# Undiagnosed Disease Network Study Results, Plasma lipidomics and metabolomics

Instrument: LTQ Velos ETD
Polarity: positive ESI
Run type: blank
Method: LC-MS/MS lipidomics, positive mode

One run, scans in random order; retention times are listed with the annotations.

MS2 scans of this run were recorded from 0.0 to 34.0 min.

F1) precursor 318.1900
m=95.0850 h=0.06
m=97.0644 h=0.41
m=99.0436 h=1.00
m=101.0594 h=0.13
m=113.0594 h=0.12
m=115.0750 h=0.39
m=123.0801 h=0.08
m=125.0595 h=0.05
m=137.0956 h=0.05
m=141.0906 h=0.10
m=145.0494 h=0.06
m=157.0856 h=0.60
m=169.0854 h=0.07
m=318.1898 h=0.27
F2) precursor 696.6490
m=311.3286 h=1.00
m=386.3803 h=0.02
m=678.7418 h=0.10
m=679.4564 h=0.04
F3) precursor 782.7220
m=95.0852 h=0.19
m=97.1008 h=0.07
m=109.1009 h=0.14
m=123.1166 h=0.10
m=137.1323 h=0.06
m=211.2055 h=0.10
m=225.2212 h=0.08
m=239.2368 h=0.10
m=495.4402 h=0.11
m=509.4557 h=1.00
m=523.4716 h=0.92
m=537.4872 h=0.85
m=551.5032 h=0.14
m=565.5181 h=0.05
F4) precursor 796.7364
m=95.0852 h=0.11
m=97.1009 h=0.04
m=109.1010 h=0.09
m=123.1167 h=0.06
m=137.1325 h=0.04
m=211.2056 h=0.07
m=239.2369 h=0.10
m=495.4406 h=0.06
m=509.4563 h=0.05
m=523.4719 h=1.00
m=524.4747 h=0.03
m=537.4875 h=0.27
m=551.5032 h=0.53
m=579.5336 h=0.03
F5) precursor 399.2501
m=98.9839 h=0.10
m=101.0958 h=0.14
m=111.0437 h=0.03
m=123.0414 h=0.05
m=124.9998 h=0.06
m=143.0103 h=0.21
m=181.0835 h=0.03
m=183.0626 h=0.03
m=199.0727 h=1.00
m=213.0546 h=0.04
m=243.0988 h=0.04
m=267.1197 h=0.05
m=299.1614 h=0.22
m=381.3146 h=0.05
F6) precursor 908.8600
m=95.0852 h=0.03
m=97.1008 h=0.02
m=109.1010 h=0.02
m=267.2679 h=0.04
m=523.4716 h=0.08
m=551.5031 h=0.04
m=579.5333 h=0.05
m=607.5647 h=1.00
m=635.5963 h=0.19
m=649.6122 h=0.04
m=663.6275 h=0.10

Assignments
F1 (318.1900): The ion is C15H28NO6+. tR 7.6 min.
Peak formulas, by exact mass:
  318.1898 = C15H28NO6+ precursor
  169.0854 = C9H13O3+
  157.0856 = C8H13O3+
  145.0494 = C6H9O4+
  141.0906 = C8H13O2+
  137.0956 = C9H13O+
  125.0595 = C7H9O2+
  123.0801 = C8H11O+
  115.0750 = C6H11O2+
  113.0594 = C6H9O2+
  101.0594 = C5H9O2+
  99.0436 = C5H7O2+
  97.0644 = C6H9O+
  95.0850 = C7H11+
F2 (696.6490): The ion is C43H86NO5+. Confidence 0.92. tR 25.5 min.
Peak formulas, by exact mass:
  311.3286 = C21H43O+
F3 (782.7220): Lipid: TG 45:0 (C48H92O6, [M+NH4]+). tR 27.5 min.
Peak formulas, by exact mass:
  565.5181 = C36H69O4+
  551.5032 = C35H67O4+
  537.4872 = C34H65O4+
  523.4716 = C33H63O4+
  509.4557 = C32H61O4+
  495.4402 = C31H59O4+
  239.2368 = C16H31O+
  225.2212 = C15H29O+
  211.2055 = C14H27O+
  137.1323 = C10H17+
  123.1166 = C9H15+
  109.1009 = C8H13+
  97.1008 = C7H13+
  95.0852 = C7H11+
F4 (796.7364): [M+NH4]+ of TG 46:0, C49H94O6 (rule-based lipid annotation). tR 27.8 min.
Peak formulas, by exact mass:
  551.5032 = C35H67O4+
  537.4875 = C34H65O4+
  523.4719 = C33H63O4+
  509.4563 = C32H61O4+
  495.4406 = C31H59O4+
  239.2369 = C16H31O+
  211.2056 = C14H27O+
  137.1325 = C10H17+
  123.1167 = C9H15+
  109.1010 = C8H13+
  97.1009 = C7H13+
  95.0852 = C7H11+
F5 (399.2501): Tentative: Tri(butoxyethyl)phosphate (C18H39O7P, [M+H]+), CCCCOCCOP(=O)(OCCOCCCC)OCCOCCCC, or a close isomer. Compound class: Organic acids and derivatives / Organic phosphoric acids and derivatives. tR 5.6 min.
Peak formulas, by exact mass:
  299.1614 = C12H28O6P+
  243.0988 = C8H20O6P+
  199.0727 = C6H16O5P+
  143.0103 = C2H8O5P+
  124.9998 = C2H6O4P+
  101.0958 = C6H13O+
  98.9839 = H4O4P+
F6 (908.8600): triacylglycerol; TG 54:0; C57H110O6; [M+NH4]+. Only the total of carbons and double bonds is known. tR 30.5 min.
Peak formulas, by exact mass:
  663.6275 = C43H83O4+
  649.6122 = C42H81O4+
  635.5963 = C41H79O4+
  607.5647 = C39H75O4+
  579.5333 = C37H71O4+
  523.4716 = C33H63O4+
  267.2679 = C18H35O+
